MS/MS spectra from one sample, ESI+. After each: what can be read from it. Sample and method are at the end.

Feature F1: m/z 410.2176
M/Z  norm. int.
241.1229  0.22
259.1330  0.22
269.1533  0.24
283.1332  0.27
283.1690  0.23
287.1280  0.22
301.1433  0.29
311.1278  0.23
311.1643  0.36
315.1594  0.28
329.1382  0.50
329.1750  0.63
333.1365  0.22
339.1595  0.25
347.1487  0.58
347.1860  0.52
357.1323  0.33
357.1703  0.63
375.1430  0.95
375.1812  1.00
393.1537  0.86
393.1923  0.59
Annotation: Ion C21H32NO7+, likely [M+NH4]+ of C21H28O7; structure open. RT = 6.3 min.
Assigned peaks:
393.1923 = C21H29O7+ loss of NH3
375.1812 = C21H27O6+ loss of H2O + NH3
357.1703 = C21H25O5+ loss of 2 H2O + NH3
347.1860 = C20H27O5+ loss of CH5NO2
347.1487 = C19H23O6+ loss of C2H9NO
339.1595 = C21H23O4+ loss of H9NO3
329.1750 = C20H25O4+ loss of CH7NO3
329.1382 = C19H21O5+ loss of C2H11NO2
315.1594 = C19H23O4+ loss of C2H9NO3
311.1643 = C20H23O3+ loss of CH9NO4
311.1278 = C19H19O4+ loss of C2H13NO3
301.1433 = C18H21O4+
283.1690 = C19H23O2+
283.1332 = C18H19O3+
269.1533 = C18H21O2+
259.1330 = C16H19O3+

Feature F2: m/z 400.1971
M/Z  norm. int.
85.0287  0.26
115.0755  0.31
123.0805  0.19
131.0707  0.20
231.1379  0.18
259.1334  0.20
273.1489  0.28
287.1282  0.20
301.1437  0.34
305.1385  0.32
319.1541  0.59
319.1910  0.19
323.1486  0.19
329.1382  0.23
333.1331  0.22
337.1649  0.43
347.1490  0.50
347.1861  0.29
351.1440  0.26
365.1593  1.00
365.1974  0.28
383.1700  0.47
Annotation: Ion C19H30NO8+, likely [M+NH4]+ of C19H26O8; structure open. RT = 6.3 min.
Assigned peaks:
383.1700 = C19H27O8+ loss of NH3
365.1593 = C19H25O7+ loss of H2O + NH3
351.1440 = C18H23O7+ loss of CH7NO
347.1490 = C19H23O6+ loss of 2 H2O + NH3
337.1649 = C18H25O6+ loss of CH5NO2
333.1331 = C18H21O6+ loss of CH9NO2
329.1382 = C19H21O5+ loss of H9NO3
323.1486 = C17H23O6+ loss of C2H7NO2
319.1541 = C18H23O5+ loss of CH7NO3
305.1385 = C17H21O5+ loss of C2H9NO3
301.1437 = C18H21O4+ loss of CH9NO4
287.1282 = C17H19O4+
273.1489 = C17H21O3+
259.1334 = C16H19O3+
231.1379 = C15H19O2+
131.0707 = C6H11O3+
123.0805 = C8H11O+
115.0755 = C6H11O2+
85.0287 = C4H5O2+

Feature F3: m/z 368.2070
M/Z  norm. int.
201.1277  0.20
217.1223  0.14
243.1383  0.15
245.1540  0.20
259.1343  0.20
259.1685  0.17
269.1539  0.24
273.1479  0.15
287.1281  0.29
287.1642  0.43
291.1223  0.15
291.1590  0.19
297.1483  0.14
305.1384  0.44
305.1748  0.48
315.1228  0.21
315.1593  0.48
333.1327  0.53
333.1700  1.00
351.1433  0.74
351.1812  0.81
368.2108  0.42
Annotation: Ion C19H30NO6+, likely [M+NH4]+ of C19H26O6; structure open. RT = 6.3 min.
Assigned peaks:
368.2108 = C19H30NO6+ precursor
351.1812 = C19H27O6+ loss of NH3
333.1700 = C19H25O5+ loss of H2O + NH3
315.1593 = C19H23O4+ loss of 2 H2O + NH3
305.1748 = C18H25O4+ loss of CH5NO2
305.1384 = C17H21O5+ loss of C2H9NO
297.1483 = C19H21O3+ loss of H9NO3
291.1590 = C17H23O4+ loss of C2H7NO2
291.1223 = C16H19O5+ loss of C3H11NO
287.1642 = C18H23O3+ loss of CH7NO3
287.1281 = C17H19O4+ loss of C2H11NO2
273.1479 = C17H21O3+ loss of C2H9NO3
269.1539 = C18H21O2+ loss of CH9NO4
245.1540 = C16H21O2+
243.1383 = C16H19O2+
217.1223 = C14H17O2+
201.1277 = C14H17O+

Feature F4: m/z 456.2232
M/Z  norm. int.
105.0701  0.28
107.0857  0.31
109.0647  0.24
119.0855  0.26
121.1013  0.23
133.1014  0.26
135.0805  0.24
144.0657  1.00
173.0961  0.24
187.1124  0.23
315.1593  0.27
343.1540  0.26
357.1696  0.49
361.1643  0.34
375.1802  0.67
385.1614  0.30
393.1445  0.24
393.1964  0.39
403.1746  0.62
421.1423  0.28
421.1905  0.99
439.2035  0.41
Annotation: Ion formula C22H34NO9+; adduct and structure open. RT = 6.3 min.
Assigned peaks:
403.1746 = C22H27O7+ loss of 2 H2O + NH3
375.1802 = C21H27O6+ loss of CH7NO3
361.1643 = C20H25O6+ loss of C2H9NO3
357.1696 = C21H25O5+ loss of CH9NO4
343.1540 = C20H23O5+
315.1593 = C19H23O4+
187.1124 = C13H15O+
173.0961 = C12H13O+
135.0805 = C9H11O+
133.1014 = C10H13+
121.1013 = C9H13+
119.0855 = C9H11+
109.0647 = C7H9O+
107.0857 = C8H11+
105.0701 = C8H9+

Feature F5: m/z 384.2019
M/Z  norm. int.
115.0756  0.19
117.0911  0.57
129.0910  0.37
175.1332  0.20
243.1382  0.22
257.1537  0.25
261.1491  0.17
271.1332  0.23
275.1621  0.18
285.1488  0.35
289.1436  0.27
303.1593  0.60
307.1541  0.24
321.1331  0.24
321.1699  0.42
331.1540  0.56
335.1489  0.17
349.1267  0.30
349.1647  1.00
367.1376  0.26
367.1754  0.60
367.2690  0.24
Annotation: Ion C19H30NO7+, likely [M+NH4]+ of C19H26O7; structure open. RT = 6.3 min.
Assigned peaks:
367.1754 = C19H27O7+ loss of NH3
349.1647 = C19H25O6+ loss of H2O + NH3
335.1489 = C18H23O6+ loss of CH7NO
331.1540 = C19H23O5+ loss of 2 H2O + NH3
321.1699 = C18H25O5+ loss of CH5NO2
321.1331 = C17H21O6+ loss of C2H9NO
307.1541 = C17H23O5+ loss of C2H7NO2
303.1593 = C18H23O4+ loss of CH7NO3
289.1436 = C17H21O4+ loss of C2H9NO3
285.1488 = C18H21O3+ loss of CH9NO4
271.1332 = C17H19O3+
261.1491 = C16H21O3+
257.1537 = C17H21O2+
243.1382 = C16H19O2+
175.1332 = C9H19O3+
129.0910 = C7H13O2+
117.0911 = C6H13O2+
115.0756 = C6H11O2+

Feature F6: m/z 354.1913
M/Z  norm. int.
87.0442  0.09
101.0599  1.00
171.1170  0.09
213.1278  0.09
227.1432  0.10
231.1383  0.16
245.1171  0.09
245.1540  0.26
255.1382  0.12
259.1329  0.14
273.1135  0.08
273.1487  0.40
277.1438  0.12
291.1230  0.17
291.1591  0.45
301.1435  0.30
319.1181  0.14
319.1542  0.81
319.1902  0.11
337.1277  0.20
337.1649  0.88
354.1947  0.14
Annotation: Ion C18H28NO6+, likely [M+NH4]+ of C18H24O6; structure open. RT = 6.3 min.
Assigned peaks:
354.1947 = C18H28NO6+ precursor
337.1649 = C18H25O6+ loss of NH3
319.1542 = C18H23O5+ loss of H2O + NH3
301.1435 = C18H21O4+ loss of 2 H2O + NH3
291.1591 = C17H23O4+ loss of CH5NO2
291.1230 = C16H19O5+ loss of C2H9NO
277.1438 = C16H21O4+ loss of C2H7NO2
273.1487 = C17H21O3+ loss of CH7NO3
259.1329 = C16H19O3+ loss of C2H9NO3
255.1382 = C17H19O2+ loss of CH9NO4
245.1540 = C16H21O2+
245.1171 = C15H17O3+
231.1383 = C15H19O2+
227.1432 = C16H19O+
213.1278 = C15H17O+
171.1170 = C13H15+
101.0599 = C5H9O2+
87.0442 = C4H7O2+

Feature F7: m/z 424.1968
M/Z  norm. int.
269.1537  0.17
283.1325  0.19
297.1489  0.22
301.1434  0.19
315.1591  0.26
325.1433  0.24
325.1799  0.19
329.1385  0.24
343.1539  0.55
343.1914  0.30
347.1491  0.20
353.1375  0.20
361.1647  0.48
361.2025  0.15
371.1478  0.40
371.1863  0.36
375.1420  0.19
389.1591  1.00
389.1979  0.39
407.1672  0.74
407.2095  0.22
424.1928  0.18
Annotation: Ion C21H30NO8+, likely [M+NH4]+ of C21H26O8; structure open. RT = 6.3 min.
Assigned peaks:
424.1928 = C21H30NO8+ precursor
389.1591 = C21H25O7+ loss of H2O + NH3
361.1647 = C20H25O6+ loss of CH5NO2
347.1491 = C19H23O6+ loss of C2H7NO2
343.1539 = C20H23O5+ loss of CH7NO3
329.1385 = C19H21O5+ loss of C2H9NO3
325.1433 = C20H21O4+ loss of CH9NO4
315.1591 = C19H23O4+
301.1434 = C18H21O4+
297.1489 = C19H21O3+
283.1325 = C18H19O3+
269.1537 = C18H21O2+

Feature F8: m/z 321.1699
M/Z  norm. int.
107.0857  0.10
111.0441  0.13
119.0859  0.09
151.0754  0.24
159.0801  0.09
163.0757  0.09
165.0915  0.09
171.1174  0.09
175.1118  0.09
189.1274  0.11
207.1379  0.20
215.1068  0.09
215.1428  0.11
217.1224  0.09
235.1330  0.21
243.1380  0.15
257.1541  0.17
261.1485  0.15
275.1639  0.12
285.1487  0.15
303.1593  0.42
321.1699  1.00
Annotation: Ion formula C18H25O5+; adduct and structure open. RT = 6.3 min.
Assigned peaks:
321.1699 = C18H25O5+ precursor
303.1593 = C18H23O4+ loss of H2O
285.1487 = C18H21O3+ loss of 2 H2O
275.1639 = C17H23O3+ loss of CH2O2
261.1485 = C16H21O3+ loss of C2H4O2
257.1541 = C17H21O2+ loss of CH2O2 + H2O
243.1380 = C16H19O2+ loss of C2H6O3
235.1330 = C14H19O3+ loss of C4H6O2
217.1224 = C14H17O2+
215.1428 = C15H19O+
215.1068 = C14H15O2+
207.1379 = C13H19O2+
189.1274 = C13H17O+
175.1118 = C12H15O+
171.1174 = C13H15+
165.0915 = C10H13O2+
163.0757 = C10H11O2+
159.0801 = C11H11O+
151.0754 = C9H11O2+
119.0859 = C9H11+
111.0441 = C6H7O2+
107.0857 = C8H11+

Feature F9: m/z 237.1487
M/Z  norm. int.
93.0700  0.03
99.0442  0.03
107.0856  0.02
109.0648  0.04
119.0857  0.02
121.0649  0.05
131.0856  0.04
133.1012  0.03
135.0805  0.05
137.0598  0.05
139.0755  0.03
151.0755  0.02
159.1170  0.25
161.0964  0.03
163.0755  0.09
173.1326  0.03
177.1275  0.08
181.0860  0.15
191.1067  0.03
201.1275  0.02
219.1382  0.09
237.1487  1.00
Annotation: Ion C14H21O3+, likely [M+H]+ of C14H20O3; structure open. RT = 6.3 min.
Assigned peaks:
237.1487 = C14H21O3+ precursor
219.1382 = C14H19O2+ loss of H2O
201.1275 = C14H17O+ loss of 2 H2O
191.1067 = C12H15O2+ loss of C2H6O
181.0860 = C10H13O3+ loss of C4H8
177.1275 = C12H17O+ loss of C2H4O2
173.1326 = C13H17+ loss of CH2O2 + H2O
163.0755 = C10H11O2+ loss of C4H10O
161.0964 = C11H13O+ loss of C3H8O2
159.1170 = C12H15+ loss of C2H6O3
151.0755 = C9H11O2+ loss of C5H10O
139.0755 = C8H11O2+ loss of C6H10O
137.0598 = C8H9O2+
135.0805 = C9H11O+
133.1012 = C10H13+
131.0856 = C10H11+
121.0649 = C8H9O+
119.0857 = C9H11+
109.0648 = C7H9O+
107.0856 = C8H11+
99.0442 = C5H7O2+
93.0700 = C7H9+

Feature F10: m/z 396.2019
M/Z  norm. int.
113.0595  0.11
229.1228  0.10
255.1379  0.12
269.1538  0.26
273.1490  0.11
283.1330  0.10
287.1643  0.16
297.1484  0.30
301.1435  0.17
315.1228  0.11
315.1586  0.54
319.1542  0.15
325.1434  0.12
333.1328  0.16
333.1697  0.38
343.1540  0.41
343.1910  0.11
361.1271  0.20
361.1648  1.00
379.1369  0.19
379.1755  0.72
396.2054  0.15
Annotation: Ion C20H30NO7+, likely [M+NH4]+ of C20H26O7; structure open. RT = 6.3 min.
Assigned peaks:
396.2054 = C20H30NO7+ precursor
379.1755 = C20H27O7+ loss of NH3
361.1648 = C20H25O6+ loss of H2O + NH3
343.1540 = C20H23O5+ loss of 2 H2O + NH3
333.1697 = C19H25O5+ loss of CH5NO2
333.1328 = C18H21O6+ loss of C2H9NO
325.1434 = C20H21O4+ loss of H9NO3
319.1542 = C18H23O5+ loss of C2H7NO2
315.1586 = C19H23O4+ loss of CH7NO3
315.1228 = C18H19O5+ loss of C2H11NO2
301.1435 = C18H21O4+ loss of C2H9NO3
297.1484 = C19H21O3+ loss of CH9NO4
287.1643 = C18H23O3+
283.1330 = C18H19O3+
273.1490 = C17H21O3+
269.1538 = C18H21O2+
255.1379 = C17H19O2+
229.1228 = C15H17O2+
113.0595 = C6H9O2+

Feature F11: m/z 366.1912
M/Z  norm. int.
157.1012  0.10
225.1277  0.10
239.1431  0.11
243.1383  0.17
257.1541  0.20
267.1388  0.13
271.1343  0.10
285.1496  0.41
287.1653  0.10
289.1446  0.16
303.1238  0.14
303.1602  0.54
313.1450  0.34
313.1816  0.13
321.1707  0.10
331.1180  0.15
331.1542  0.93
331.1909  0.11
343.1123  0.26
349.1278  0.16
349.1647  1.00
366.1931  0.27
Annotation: Ion C19H28NO6+, likely [M+NH4]+ of C19H24O6; structure open. RT = 6.3 min.
Assigned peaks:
366.1931 = C19H28NO6+ precursor
349.1647 = C19H25O6+ loss of NH3
331.1542 = C19H23O5+ loss of H2O + NH3
321.1707 = C18H25O5+ loss of CH3NO
303.1602 = C18H23O4+ loss of CH5NO2
303.1238 = C17H19O5+ loss of C2H9NO
289.1446 = C17H21O4+ loss of C2H7NO2
287.1653 = C18H23O3+ loss of CH5NO3
285.1496 = C18H21O3+ loss of CH7NO3
267.1388 = C18H19O2+ loss of CH9NO4
257.1541 = C17H21O2+
243.1383 = C16H19O2+
239.1431 = C17H19O+
225.1277 = C16H17O+
157.1012 = C12H13+

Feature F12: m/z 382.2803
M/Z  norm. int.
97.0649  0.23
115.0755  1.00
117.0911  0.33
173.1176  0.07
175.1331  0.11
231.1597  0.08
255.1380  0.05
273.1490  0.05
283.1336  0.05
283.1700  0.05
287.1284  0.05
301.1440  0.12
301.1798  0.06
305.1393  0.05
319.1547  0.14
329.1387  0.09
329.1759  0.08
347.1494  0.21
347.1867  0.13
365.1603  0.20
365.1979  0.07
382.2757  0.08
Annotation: Ion C18H40NO7+, likely [M+NH4]+ of C18H36O7; structure open. RT = 6.3 min.
Assigned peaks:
382.2757 = C18H40NO7+ precursor
175.1331 = C9H19O3+
173.1176 = C9H17O3+
117.0911 = C6H13O2+
115.0755 = C6H11O2+
97.0649 = C6H9O+

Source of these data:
Source given for the study: Ocean Environmental Samples
Acquired on: Q Exactive
Method: Q Exactive
Data set: 220420 EcoHABMBARI0421 EnvMetabOrbi
Tags: Ocean
Repository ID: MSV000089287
